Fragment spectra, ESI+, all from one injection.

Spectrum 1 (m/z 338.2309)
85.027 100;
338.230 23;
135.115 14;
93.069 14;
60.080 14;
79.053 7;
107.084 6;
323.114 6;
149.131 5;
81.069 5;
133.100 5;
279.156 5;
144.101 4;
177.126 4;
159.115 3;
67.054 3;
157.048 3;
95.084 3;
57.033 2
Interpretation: CAR 12:3, C19H31NO4, [M+H]+; acylcarnitine by its class-specific fragments. The chain is known only by its carbons and double bonds. Retention time: 12.3 min.
Peak formulas, by exact mass: 338.230 C19H32NO4+ precursor; 279.156 C16H23O4+; 177.126 C12H17O+; 149.131 C11H17+; 144.101 C7H14NO2+; 135.115 C10H15+; 133.100 C10H13+; 107.084 C8H11+; 93.069 C7H9+; 85.027 C4H5O2+; 81.069 C6H9+; 79.053 C6H7+; 60.080 C3H10N+

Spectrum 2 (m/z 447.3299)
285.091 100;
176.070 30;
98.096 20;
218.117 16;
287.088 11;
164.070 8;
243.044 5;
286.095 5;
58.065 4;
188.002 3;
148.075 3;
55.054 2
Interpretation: Unassigned. Retention time: 12.3 min.

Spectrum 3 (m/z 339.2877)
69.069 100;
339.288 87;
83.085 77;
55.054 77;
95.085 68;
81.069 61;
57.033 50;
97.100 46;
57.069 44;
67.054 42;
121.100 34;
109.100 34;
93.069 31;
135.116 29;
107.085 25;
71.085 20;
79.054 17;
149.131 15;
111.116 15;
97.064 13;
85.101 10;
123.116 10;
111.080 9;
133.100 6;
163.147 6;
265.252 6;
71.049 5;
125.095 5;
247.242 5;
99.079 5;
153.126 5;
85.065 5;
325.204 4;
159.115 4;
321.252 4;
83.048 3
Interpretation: Likely formula C21H40O4 ([M+H-H2O]+, ion C21H39O3+). Likely class: Glycerolipids. Confidence 0.98. Retention time: 12.8 min.
Peak formulas, by exact mass: 339.288 C21H39O3+ precursor; 265.252 C18H33O+; 163.147 C12H19+; 153.126 C10H17O+; 149.131 C11H17+; 135.116 C10H15+; 133.100 C10H13+; 125.095 C8H13O+; 123.116 C9H15+; 121.100 C9H13+; 111.116 C8H15+; 111.080 C7H11O+; 109.100 C8H13+; 107.085 C8H11+; 99.079 C6H11O+; 97.100 C7H13+; 97.064 C6H9O+; 95.085 C7H11+; 93.069 C7H9+; 85.101 C6H13+; 85.065 C5H9O+; 83.085 C6H11+; 81.069 C6H9+; 79.054 C6H7+; 71.085 C5H11+; 71.049 C4H7O+; 69.069 C5H9+; 67.054 C5H7+; 57.069 C4H9+; 57.033 C3H5O+; 55.054 C4H7+

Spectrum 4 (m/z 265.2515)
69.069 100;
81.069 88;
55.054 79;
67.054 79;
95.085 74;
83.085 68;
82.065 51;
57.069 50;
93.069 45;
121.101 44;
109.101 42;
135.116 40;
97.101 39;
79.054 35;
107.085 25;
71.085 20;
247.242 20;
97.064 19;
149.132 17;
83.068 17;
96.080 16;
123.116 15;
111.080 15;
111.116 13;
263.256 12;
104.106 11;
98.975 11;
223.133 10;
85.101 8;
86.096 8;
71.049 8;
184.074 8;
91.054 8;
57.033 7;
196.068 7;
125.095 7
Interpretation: C18H34O2, seen as [M+H-H2O]+: FA 18:1. Double-bond position and branching are not determined. Belongs to fatty acid. Retention time: 12.9 min.
Peak formulas, by exact mass: 135.116 C10H15+; 125.095 C8H13O+; 123.116 C9H15+; 121.101 C9H13+; 111.116 C8H15+; 111.080 C7H11O+; 109.101 C8H13+; 107.085 C8H11+; 97.101 C7H13+; 97.064 C6H9O+; 95.085 C7H11+; 93.069 C7H9+; 91.054 C7H7+; 85.101 C6H13+; 83.085 C6H11+; 81.069 C6H9+; 79.054 C6H7+; 71.085 C5H11+; 71.049 C4H7O+; 69.069 C5H9+; 67.054 C5H7+; 57.069 C4H9+; 57.033 C3H5O+; 55.054 C4H7+

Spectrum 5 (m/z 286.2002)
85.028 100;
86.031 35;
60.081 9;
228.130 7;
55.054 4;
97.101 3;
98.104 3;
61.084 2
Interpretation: [M+H]+ of CAR 8:1, C15H27NO4 (rule-based lipid annotation). Retention time: 11.2 min.
Peak formulas, by exact mass: 85.028 C4H5O2+; 60.081 C3H10N+

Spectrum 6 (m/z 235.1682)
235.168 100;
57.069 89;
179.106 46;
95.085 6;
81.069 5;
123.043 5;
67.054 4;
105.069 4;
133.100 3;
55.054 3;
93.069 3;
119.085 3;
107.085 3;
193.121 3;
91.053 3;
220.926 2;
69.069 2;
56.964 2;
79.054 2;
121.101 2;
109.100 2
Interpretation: Ion formula C15H23O2+; adduct and structure open. Possibly formed in the source. Confidence 1.00. Retention time: 12.8 min.
Peak formulas, by exact mass: 235.168 C15H23O2+ precursor; 179.106 C11H15O2+; 123.043 C7H7O2+; 105.069 C8H9+; 95.085 C7H11+; 81.069 C6H9+; 67.054 C5H7+; 57.069 C4H9+

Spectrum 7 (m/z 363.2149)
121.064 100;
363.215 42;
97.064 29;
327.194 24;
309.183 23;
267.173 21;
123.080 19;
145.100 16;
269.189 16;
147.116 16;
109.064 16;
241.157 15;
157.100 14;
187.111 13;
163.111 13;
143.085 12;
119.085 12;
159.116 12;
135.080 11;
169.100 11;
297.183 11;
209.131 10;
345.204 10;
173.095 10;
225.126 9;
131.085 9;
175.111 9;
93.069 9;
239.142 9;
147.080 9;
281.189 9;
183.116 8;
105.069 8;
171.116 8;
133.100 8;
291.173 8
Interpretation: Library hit: Hydrocortisone; C21H30O5; [M+H]+; CC12CCC(=O)C=C1CCC1C2C(O)CC2(C)C1CCC2(O)C(=O)CO. Belongs to Steroids and steroid derivatives. Retention time: 12.5 min.
Peak formulas, by exact mass: 363.215 C21H31O5+ precursor; 345.204 C21H29O4+; 327.194 C21H27O3+; 309.183 C21H25O2+; 297.183 C20H25O2+; 291.173 C21H23O+; 281.189 C20H25O+; 269.189 C19H25O+; 267.173 C19H23O+; 241.157 C17H21O+; 187.111 C13H15O+; 183.116 C14H15+; 175.111 C12H15O+; 173.095 C12H13O+; 171.116 C13H15+; 169.100 C13H13+; 163.111 C11H15O+; 159.116 C12H15+; 157.100 C12H13+; 147.116 C11H15+; 147.080 C10H11O+; 145.100 C11H13+; 143.085 C11H11+; 135.080 C9H11O+; 131.085 C10H11+; 123.080 C8H11O+; 121.064 C8H9O+; 119.085 C9H11+; 109.064 C7H9O+; 105.069 C8H9+; 97.064 C6H9O+; 93.069 C7H9+

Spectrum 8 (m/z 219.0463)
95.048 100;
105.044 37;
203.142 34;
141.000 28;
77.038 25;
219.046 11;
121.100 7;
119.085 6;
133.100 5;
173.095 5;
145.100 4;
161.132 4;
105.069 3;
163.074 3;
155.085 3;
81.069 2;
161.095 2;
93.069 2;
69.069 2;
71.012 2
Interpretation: [M+H]+ of C12H10O2S: Diphenylsulfone, O=S(=O)(c1ccccc1)c1ccccc1. Likely class: Benzene and substituted derivatives. Confidence 0.93. Retention time: 12.4 min.
Candidates for C12H10O2S [M+H]+, with the chance of each: 93% Diphenylsulfone, O=S(=O)(c1ccccc1)c1ccccc1; 7% something else
Peak formulas, by exact mass: 219.046 C12H11O2S+ precursor; 141.000 C6H5O2S+ (piece *S(=O)(=O)c1ccccc1); 119.085 C9H11+; 95.048 C6H7O+; 77.038 C6H5+ phenyl

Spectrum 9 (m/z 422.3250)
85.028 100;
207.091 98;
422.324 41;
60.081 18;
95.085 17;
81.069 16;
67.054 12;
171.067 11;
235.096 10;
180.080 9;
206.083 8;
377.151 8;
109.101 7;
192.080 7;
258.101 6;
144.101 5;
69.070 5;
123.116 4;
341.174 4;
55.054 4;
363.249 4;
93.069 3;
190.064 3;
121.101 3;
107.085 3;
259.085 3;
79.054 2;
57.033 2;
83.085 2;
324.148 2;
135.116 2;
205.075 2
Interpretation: CAR 18:3, C25H43NO4, [M+H]+; acylcarnitine by its class-specific fragments. Retention time: 12.4 min.
Peak formulas, by exact mass: 422.324 C25H44NO4+ precursor; 180.080 C13H10N+; 171.067 C11H9NO+•; 144.101 C7H14NO2+; 109.101 C8H13+; 95.085 C7H11+; 85.028 C4H5O2+; 81.069 C6H9+; 69.070 C5H9+; 67.054 C5H7+; 60.081 C3H10N+

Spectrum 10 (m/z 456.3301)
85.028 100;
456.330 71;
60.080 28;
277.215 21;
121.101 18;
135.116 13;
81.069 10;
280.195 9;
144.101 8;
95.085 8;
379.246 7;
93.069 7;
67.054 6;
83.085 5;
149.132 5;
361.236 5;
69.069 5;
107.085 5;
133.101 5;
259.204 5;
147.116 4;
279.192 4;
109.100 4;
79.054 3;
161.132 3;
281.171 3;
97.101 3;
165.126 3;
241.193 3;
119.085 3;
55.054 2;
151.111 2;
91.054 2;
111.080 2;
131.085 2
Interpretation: acylcarnitine; CAR 18:2;O2; C25H45NO6; [M+H]+. Retention time: 12.4 min.
Peak formulas, by exact mass: 456.330 C25H46NO6+ precursor; 379.246 C22H35O5+; 361.236 C22H33O4+; 277.215 C18H29O2+; 149.132 C11H17+; 144.101 C7H14NO2+; 135.116 C10H15+; 133.101 C10H13+; 121.101 C9H13+; 107.085 C8H11+; 95.085 C7H11+; 93.069 C7H9+; 85.028 C4H5O2+; 83.085 C6H11+; 81.069 C6H9+; 69.069 C5H9+; 67.054 C5H7+; 60.080 C3H10N+

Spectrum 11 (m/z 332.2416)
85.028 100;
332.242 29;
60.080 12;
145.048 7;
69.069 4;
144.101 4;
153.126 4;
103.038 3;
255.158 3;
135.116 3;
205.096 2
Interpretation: CAR 10:0;O, C17H33NO5, [M+H]+; acylcarnitine by its class-specific fragments. Retention time: 12.3 min.
Peak formulas, by exact mass: 332.242 C17H34NO5+ precursor; 145.048 C6H9O4+; 85.028 C4H5O2+; 60.080 C3H10N+

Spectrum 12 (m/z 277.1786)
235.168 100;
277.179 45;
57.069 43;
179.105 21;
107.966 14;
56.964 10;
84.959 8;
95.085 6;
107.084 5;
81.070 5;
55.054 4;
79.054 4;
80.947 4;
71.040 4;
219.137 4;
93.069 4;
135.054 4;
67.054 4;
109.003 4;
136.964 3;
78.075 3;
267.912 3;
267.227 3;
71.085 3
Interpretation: Ion formula C17H25O3+; adduct and structure open. Confidence 1.00. Retention time: 11.8 min.
Peak formulas, by exact mass: 277.179 C17H25O3+ precursor; 235.168 C15H23O2+; 219.137 C14H19O2+; 179.105 C11H15O2+; 107.084 C8H11+; 95.085 C7H11+; 81.070 C6H9+; 79.054 C6H7+; 57.069 C4H9+; 55.054 C4H7+

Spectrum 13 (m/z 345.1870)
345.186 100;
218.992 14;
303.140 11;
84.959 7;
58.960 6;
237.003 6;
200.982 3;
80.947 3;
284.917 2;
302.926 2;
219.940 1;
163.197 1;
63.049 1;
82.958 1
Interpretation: Not annotated. Retention time: 11.6 min.

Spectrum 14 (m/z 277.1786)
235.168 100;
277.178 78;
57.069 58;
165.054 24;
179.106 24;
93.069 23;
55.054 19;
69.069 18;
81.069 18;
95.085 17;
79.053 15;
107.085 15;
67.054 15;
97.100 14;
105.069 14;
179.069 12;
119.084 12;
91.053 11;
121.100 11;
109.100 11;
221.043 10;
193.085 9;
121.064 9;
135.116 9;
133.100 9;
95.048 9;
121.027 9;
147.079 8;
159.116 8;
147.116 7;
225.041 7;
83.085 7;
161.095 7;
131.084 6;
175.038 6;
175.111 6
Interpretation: Ion formula C17H25O3+; adduct and structure open. Confidence 1.00. Retention time: 12.6 min.
Peak formulas, by exact mass: 277.178 C17H25O3+ precursor; 235.168 C15H23O2+; 193.085 C11H13O3+; 179.106 C11H15O2+; 179.069 C10H11O3+; 175.111 C12H15O+; 165.054 C9H9O3+; 161.095 C11H13O+; 159.116 C12H15+; 147.116 C11H15+; 147.079 C10H11O+; 135.116 C10H15+; 133.100 C10H13+; 131.084 C10H11+; 121.100 C9H13+; 121.064 C8H9O+; 121.027 C7H5O2+; 119.084 C9H11+; 109.100 C8H13+; 107.085 C8H11+; 105.069 C8H9+; 97.100 C7H13+; 95.085 C7H11+; 95.048 C6H7O+; 93.069 C7H9+; 91.053 C7H7+; 83.085 C6H11+; 81.069 C6H9+; 79.053 C6H7+; 69.069 C5H9+; 67.054 C5H7+; 57.069 C4H9+; 55.054 C4H7+

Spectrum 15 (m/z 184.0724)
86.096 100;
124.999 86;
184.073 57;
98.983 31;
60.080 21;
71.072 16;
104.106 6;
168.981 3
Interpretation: Ion formula C5H15NO4P+; adduct and structure open. Confidence 1.00. Retention time: 12.7 min.
Peak formulas, by exact mass: 184.073 C5H15NO4P+ precursor; 124.999 C2H6O4P+; 104.106 C5H14NO+; 98.983 H4O4P+; 86.096 C5H12N+; 60.080 C3H10N+

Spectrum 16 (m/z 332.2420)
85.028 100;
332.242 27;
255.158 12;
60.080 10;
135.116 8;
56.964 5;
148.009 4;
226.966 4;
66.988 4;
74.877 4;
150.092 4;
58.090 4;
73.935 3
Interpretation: [M+H]+ of CAR 10:0;O, C17H33NO5 (rule-based lipid annotation). The places of the oxygens and of any double bond are not determined. Retention time: 11.0 min.
Peak formulas, by exact mass: 332.242 C17H34NO5+ precursor; 255.158 C14H23O4+; 135.116 C10H15+; 85.028 C4H5O2+; 60.080 C3H10N+

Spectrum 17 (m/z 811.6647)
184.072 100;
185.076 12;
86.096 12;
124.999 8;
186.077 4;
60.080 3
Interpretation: [M+H]+ of SM 42:3;O2, C47H91N2O6P (rule-based lipid annotation). Retention time: 12.7 min.
Peak formulas, by exact mass: 184.072 C5H15NO4P+; 124.999 C2H6O4P+; 86.096 C5H12N+

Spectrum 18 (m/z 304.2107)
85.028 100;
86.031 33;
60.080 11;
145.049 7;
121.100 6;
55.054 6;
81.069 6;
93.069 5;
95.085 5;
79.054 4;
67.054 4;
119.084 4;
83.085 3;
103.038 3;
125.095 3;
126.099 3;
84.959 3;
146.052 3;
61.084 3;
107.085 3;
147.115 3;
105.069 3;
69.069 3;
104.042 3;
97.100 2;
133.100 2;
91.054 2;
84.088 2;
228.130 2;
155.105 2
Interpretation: Fragments are those of a acylcarnitine. Mass fits CAR 8:0;O, C15H29NO5, as [M+H]+. Retention time: 10.6 min.
Peak formulas, by exact mass: 145.049 C6H9O4+; 121.100 C9H13+; 95.085 C7H11+; 93.069 C7H9+; 85.028 C4H5O2+; 81.069 C6H9+; 79.054 C6H7+; 60.080 C3H10N+; 55.054 C4H7+

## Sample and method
Sample origin: Homo sapiens
Acquired on: Orbitrap Fusion Lumos
This injection: group: suite 1 material A; material: plasma (NIST RM 8231 suite); extract: cold ethanol protein precipitation; method: C18 HSS T3, positive mode
Dataset: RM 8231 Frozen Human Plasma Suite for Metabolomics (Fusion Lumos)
